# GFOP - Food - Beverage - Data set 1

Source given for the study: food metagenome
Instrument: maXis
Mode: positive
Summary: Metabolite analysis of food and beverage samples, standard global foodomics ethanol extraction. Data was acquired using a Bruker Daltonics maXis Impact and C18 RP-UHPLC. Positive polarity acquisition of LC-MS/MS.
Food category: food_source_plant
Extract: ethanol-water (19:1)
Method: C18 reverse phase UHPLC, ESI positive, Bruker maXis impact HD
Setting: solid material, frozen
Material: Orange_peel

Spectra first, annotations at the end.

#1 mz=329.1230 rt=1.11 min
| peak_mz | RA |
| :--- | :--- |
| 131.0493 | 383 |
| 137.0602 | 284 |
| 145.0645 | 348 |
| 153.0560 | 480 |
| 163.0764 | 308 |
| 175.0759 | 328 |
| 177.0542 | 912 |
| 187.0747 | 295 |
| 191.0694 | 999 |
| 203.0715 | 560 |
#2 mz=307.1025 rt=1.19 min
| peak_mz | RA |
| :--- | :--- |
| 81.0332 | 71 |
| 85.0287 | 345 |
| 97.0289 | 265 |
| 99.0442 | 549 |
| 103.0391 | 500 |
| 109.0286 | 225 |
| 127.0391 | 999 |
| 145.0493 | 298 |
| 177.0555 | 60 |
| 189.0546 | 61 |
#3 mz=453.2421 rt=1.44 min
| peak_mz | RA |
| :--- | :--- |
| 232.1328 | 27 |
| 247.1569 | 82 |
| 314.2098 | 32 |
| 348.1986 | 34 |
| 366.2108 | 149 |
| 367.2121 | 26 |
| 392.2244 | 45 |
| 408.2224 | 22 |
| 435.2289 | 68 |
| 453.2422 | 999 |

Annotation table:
1 (329.1230): Likely formula C15H20O8 ([M+H]+, ion C15H21O8+).
Peaks:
131.0493 C9H7O+
137.0602 C8H9O2+
145.0645 C10H9O+
175.0759 C11H11O2+
177.0542 C10H9O3+
187.0747 C12H11O2+
191.0694 C11H11O3+
Candidates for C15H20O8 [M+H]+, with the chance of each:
COc1cc(C=CC(=O)C(O)C(O)C(O)C(O)CO)ccc1O (in silico): 0.14
COC(=O)c1ccc(C=C(O)C(O)C(O)C(O)C(O)CO)cc1: 0.06
O=C(CC=Cc1ccc(O)c(O)c1)C(O)C(O)C(O)C(O)CO: 0.06
not listed: 0.74
2 (307.1025): Ion formula C12H19O9+; adduct and structure open.
Peaks:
81.0332 C5H5O+
85.0287 C4H5O2+
97.0289 C5H5O2+
99.0442 C5H7O2+
103.0391 C4H7O3+
109.0286 C6H5O2+
127.0391 C6H7O3+
145.0493 C6H9O4+
177.0555 C10H9O3+
189.0546 C11H9O3+
3 (453.2421): Unknown.
